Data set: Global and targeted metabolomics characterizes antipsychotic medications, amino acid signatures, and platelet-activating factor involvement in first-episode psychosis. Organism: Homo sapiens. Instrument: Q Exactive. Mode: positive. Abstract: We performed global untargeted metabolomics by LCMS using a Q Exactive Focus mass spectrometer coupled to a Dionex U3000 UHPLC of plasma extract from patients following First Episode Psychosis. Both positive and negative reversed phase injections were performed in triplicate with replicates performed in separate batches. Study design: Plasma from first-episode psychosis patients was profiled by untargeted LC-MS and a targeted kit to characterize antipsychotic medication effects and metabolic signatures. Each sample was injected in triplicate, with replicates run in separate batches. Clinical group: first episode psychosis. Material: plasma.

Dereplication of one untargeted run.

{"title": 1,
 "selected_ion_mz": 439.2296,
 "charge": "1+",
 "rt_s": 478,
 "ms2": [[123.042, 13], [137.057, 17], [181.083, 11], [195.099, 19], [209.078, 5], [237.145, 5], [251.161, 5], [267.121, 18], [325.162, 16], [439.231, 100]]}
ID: C21H36NaO8+; most likely C21H36O8 as [M+Na]+. No structure assigned. (p = 0.91)

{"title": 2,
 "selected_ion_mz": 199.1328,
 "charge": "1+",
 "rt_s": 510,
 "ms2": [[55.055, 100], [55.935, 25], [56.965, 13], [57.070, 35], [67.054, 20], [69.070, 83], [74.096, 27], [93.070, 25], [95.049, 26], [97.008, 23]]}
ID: Ion formula C11H19O3+; adduct and structure open. (p = 0.99)

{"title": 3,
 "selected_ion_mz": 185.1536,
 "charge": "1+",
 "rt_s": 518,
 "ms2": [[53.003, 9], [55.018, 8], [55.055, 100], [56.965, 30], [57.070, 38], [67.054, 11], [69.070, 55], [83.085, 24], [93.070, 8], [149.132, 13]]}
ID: Ion formula C11H21O2+; adduct and structure open. (p = 1.00)

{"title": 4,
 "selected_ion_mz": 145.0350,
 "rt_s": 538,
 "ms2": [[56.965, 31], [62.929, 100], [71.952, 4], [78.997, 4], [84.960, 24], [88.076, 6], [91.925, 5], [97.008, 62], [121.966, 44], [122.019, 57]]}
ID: Not annotated.

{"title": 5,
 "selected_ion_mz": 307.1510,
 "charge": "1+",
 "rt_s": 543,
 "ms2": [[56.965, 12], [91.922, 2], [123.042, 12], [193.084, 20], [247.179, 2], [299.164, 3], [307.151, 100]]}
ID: C15H24NaO5+; most likely C15H24O5 as [M+Na]+. No structure assigned. (p = 0.94)

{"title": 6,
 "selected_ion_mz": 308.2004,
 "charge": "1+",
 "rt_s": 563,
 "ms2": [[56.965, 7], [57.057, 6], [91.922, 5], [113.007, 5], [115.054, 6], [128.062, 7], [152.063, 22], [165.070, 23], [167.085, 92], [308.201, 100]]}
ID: Ion formula C21H26NO+; adduct and structure open. Likely class: Benzene and substituted derivatives. (p = 1.00)

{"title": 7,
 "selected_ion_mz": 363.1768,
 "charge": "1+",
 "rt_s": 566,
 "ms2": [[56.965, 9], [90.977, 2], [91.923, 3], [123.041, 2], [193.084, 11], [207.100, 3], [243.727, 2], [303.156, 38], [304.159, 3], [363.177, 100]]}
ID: Ion formula C18H28NaO6+; adduct and structure open. (p = 0.90)

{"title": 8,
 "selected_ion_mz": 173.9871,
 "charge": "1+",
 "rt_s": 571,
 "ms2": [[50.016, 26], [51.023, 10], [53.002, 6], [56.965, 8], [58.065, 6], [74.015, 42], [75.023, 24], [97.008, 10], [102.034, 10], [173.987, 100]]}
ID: Ion formula C7H6Cl2N+; adduct and structure open. Possibly formed in the source. (p = 0.96)

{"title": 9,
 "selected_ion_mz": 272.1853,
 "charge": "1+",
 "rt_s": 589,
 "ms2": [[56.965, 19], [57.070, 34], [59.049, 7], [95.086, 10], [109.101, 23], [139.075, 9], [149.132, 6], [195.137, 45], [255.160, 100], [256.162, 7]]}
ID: Ion formula C14H26NO4+; adduct and structure open. (p = 1.00)

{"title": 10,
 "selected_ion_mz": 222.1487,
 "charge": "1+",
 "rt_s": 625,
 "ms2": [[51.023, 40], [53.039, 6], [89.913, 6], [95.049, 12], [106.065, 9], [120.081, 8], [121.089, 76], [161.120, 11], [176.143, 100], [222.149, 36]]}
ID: Ion formula C13H20NO2+; adduct and structure open. (p = 1.00)

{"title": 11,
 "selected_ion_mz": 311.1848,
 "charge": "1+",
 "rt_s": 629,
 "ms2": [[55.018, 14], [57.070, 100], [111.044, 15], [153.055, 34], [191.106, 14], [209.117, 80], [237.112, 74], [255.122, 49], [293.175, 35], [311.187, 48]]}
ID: Ion formula C17H27O5+; adduct and structure open. (p = 0.99)

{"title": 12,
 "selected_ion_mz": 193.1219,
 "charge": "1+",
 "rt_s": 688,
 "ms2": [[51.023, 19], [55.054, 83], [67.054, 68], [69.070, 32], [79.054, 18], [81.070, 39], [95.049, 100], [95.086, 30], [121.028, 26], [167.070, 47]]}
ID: Ion formula C12H17O2+; adduct and structure open. (p = 0.99)

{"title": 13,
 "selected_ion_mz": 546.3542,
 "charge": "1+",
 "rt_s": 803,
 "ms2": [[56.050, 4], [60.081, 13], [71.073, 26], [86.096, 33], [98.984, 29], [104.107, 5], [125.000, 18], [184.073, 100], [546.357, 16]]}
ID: Ion formula C26H54NNaO7P+; adduct and structure open. Likely class: Glycerophospholipids. Another ion of the same compound would help confirm this. (p = 0.94)

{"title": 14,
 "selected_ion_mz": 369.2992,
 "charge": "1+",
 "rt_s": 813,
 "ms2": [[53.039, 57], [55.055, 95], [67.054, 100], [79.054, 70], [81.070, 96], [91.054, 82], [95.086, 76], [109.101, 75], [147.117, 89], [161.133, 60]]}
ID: Formula C22H40O4 ([M+H]+), rings plus double bonds: 3. No structure assigned.

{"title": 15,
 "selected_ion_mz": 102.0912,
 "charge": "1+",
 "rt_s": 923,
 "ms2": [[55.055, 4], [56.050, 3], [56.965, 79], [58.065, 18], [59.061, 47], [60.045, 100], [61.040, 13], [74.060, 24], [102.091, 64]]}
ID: Ion formula C5H12NO+; adduct and structure open. (p = 0.99)
